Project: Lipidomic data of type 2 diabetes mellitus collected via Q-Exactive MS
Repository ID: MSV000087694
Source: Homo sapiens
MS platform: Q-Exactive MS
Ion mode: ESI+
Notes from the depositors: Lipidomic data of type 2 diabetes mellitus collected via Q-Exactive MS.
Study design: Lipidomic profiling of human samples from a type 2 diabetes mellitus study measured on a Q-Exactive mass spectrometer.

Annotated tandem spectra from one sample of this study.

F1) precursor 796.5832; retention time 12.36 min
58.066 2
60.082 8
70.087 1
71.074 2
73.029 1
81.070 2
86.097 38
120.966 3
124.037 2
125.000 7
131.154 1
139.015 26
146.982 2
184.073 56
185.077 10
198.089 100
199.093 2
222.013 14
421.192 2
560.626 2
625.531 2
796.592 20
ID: C45H83NO8P+; most likely C45H82NO8P as [M+H]+. No structure assigned. Class: Glycerophospholipids.
Candidates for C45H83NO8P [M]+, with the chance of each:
CCCCCC=CCC=CCC=CCC=CCCCC(=O)OC(COC(=O)CCCCCCCCCCCCCCC)COP(=O)(OC)OCC[N+](C)(C)C (in silico), p=6%
CCCCCC=CCC=CCCCCCCCC(=O)OCC(COP(=O)(OC)OCC[N+](C)(C)C)OC(=O)CCCCCCCC=CCC=CCCCCC (in silico), p=6%
something else, p=88%
Assigned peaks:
796.592: precursor
198.089: C6H17NO4P+
184.073: C5H15NO4P+
139.015: C3H8O4P+
125.000: C2H6O4P+
86.097: C5H12N+
60.082: C3H10N+

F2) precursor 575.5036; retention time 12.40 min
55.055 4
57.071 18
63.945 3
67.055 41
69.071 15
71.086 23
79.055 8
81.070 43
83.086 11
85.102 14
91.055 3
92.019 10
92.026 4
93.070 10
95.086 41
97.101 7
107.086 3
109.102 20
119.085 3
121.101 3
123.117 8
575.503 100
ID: The ion is C37H67O4+.
Assigned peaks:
575.503: precursor
123.117: C9H15+
121.101: C9H13+
119.085: C9H11+
109.102: C8H13+
107.086: C8H11+
97.101: C7H13+
95.086: C7H11+
93.070: C7H9+
91.055: C7H7+
85.102: C6H13+
83.086: C6H11+
81.070: C6H9+
79.055: C6H7+
71.086: C5H11+
69.071: C5H9+
67.055: C5H7+
57.071: C4H9+
55.055: C4H7+

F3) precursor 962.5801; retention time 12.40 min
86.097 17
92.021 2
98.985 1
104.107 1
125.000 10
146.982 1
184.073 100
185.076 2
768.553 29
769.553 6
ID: Unassigned.

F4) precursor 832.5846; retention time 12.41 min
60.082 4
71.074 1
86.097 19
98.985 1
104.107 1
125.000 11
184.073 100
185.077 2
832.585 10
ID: [M+H]+ of PC 40:7, C48H82NO8P (rule-based lipid annotation).
Assigned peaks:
832.585: precursor
184.073: C5H15NO4P+
125.000: C2H6O4P+
86.097: C5H12N+

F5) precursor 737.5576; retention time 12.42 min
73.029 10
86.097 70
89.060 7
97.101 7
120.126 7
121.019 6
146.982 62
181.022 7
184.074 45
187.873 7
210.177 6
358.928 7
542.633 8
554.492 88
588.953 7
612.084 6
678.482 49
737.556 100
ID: C40H79N2NaO6P+; most likely C40H79N2O6P as [M+Na]+. No structure assigned.
Assigned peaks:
737.556: precursor
554.492: C35H65NNaO2+
146.982: C2H5NaO4P+
97.101: C7H13+
86.097: C5H12N+
73.029: C3H5O2+

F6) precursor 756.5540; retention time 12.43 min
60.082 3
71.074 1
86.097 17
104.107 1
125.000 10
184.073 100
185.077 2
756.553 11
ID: [M+H]+ of PC 34:3, C42H78NO8P (rule-based lipid annotation). Sum composition; the individual chains are not resolved.
Assigned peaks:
756.553: precursor
184.073: C5H15NO4P+
125.000: C2H6O4P+
86.097: C5H12N+

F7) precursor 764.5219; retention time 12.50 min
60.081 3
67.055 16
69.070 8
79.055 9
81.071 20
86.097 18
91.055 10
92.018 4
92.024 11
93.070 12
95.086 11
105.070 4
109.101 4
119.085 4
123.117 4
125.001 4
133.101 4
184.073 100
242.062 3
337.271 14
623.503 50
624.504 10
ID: The ion is C43H75NO8P+. Class: Glycerophospholipids.
Assigned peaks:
184.073: C5H15NO4P+
119.085: C9H11+
105.070: C8H9+
95.086: C7H11+
93.070: C7H9+
91.055: C7H7+
86.097: C5H12N+
81.071: C6H9+
79.055: C6H7+
69.070: C5H9+
67.055: C5H7+

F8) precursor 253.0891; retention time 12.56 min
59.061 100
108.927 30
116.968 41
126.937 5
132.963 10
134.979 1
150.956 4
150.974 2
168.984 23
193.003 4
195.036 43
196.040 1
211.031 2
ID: No annotation.

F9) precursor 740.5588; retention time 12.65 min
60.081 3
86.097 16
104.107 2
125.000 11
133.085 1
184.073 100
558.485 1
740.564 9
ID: Lipid: PC O-34:4 (C42H78NO7P, [M+H]+). Only the total of carbons and double bonds is known.
Assigned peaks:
740.564: precursor
184.073: C5H15NO4P+
125.000: C2H6O4P+
86.097: C5H12N+

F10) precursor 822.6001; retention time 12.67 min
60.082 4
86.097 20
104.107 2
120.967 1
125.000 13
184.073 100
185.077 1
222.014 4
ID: The ion is C47H85NO8P+.
Assigned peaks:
184.073: C5H15NO4P+
125.000: C2H6O4P+
86.097: C5H12N+
60.082: C3H10N+

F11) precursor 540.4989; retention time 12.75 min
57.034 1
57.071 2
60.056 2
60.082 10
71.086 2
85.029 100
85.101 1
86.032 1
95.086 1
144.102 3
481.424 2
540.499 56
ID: CAR 26:0, C33H65NO4, [M+H]+; acylcarnitine by its class-specific fragments.
Assigned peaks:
540.499: precursor
85.029: C4H5O2+
60.082: C3H10N+

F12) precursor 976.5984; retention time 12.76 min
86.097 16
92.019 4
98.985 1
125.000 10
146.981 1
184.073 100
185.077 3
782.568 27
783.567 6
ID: No annotation.

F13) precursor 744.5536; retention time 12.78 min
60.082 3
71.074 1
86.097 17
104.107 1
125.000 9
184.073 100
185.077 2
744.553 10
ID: The ion is C41H79NO8P+.
Assigned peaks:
744.553: precursor
184.073: C5H15NO4P+
125.000: C2H6O4P+
86.097: C5H12N+

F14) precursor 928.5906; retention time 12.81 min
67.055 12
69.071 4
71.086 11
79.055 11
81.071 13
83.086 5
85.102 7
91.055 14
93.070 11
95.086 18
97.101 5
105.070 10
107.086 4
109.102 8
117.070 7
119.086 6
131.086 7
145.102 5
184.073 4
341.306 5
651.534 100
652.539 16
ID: Fragments are those of a phosphatidylinositol. Mass fits PI 40:6, C49H83O13P, as [M+NH4]+.
Assigned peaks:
651.534: C36H76O7P+
341.306: C21H41O3+
145.102: C11H13+
131.086: C10H11+
119.086: C9H11+
117.070: C9H9+
109.102: C8H13+
107.086: C8H11+
105.070: C8H9+
97.101: C7H13+
95.086: C7H11+
93.070: C7H9+
91.055: C7H7+
85.102: C6H13+
83.086: C6H11+
81.071: C6H9+
79.055: C6H7+
71.086: C5H11+
69.071: C5H9+
67.055: C5H7+

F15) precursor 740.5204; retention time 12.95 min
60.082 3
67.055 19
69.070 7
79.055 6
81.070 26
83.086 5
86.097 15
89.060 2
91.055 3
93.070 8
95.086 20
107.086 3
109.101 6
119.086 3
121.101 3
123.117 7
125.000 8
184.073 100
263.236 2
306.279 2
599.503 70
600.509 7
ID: The ion is C41H75NO8P+. Class: Glycerophospholipids.
Assigned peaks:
184.073: C5H15NO4P+
125.000: C2H6O4P+
123.117: C9H15+
109.101: C8H13+
95.086: C7H11+
93.070: C7H9+
86.097: C5H12N+
83.086: C6H11+
81.070: C6H9+
79.055: C6H7+
69.070: C5H9+
67.055: C5H7+

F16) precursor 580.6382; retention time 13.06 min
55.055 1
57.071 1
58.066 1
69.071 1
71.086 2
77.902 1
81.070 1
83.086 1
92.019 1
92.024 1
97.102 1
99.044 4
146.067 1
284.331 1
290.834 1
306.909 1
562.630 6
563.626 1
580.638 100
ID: The ion is C39H82NO+.
Assigned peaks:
580.638: precursor
562.630: C39H80N+ (loss of H2O)
97.102: C7H13+
83.086: C6H11+
81.070: C6H9+
71.086: C5H11+
69.071: C5H9+
58.066: C3H8N+
57.071: C4H9+
55.055: C4H7+

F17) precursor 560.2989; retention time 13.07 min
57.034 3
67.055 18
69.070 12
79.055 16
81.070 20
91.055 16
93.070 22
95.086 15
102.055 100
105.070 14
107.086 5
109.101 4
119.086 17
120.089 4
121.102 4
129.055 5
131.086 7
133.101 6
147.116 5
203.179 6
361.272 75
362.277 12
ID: C27H47NO9P+; most likely C27H46NO9P as [M+H]+. No structure assigned. Class: Glycerophospholipids.
Assigned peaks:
203.179: C15H23+
147.116: C11H15+
133.101: C10H13+
131.086: C10H11+
129.055: C6H9O3+
119.086: C9H11+
109.101: C8H13+
107.086: C8H11+
105.070: C8H9+
102.055: C4H8NO2+
95.086: C7H11+
93.070: C7H9+
91.055: C7H7+
81.070: C6H9+
79.055: C6H7+
69.070: C5H9+
67.055: C5H7+

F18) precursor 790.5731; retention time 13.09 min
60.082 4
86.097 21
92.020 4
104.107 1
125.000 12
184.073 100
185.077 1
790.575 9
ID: Level 3: PC O-38:7 | C46H80NO7P | [M+H]+.
Assigned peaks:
790.575: precursor
184.073: C5H15NO4P+
125.000: C2H6O4P+
86.097: C5H12N+

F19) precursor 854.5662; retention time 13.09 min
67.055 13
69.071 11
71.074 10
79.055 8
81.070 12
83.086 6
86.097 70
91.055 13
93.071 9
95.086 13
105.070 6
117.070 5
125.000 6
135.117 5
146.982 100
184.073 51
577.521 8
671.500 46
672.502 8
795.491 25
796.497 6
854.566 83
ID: C48H82NNaO8P+; most likely C48H82NO8P as [M+Na]+. No structure assigned. Class: Glycerophospholipids.
Assigned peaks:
854.566: precursor
671.500: C36H73NaO7P+
577.521: C37H69O4+
146.982: C2H5NaO4P+
135.117: C10H15+
117.070: C9H9+
105.070: C8H9+
95.086: C7H11+
93.071: C7H9+
91.055: C7H7+
86.097: C5H12N+
83.086: C6H11+
81.070: C6H9+
79.055: C6H7+
69.071: C5H9+
67.055: C5H7+

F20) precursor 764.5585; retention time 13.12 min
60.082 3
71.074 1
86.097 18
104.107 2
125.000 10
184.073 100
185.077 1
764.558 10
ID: ether phosphatidylcholine; PC O-36:6; C44H78NO7P; [M+H]+. Sum composition; the individual chains are not resolved.
Assigned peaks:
764.558: precursor
184.073: C5H15NO4P+
125.000: C2H6O4P+
86.097: C5H12N+
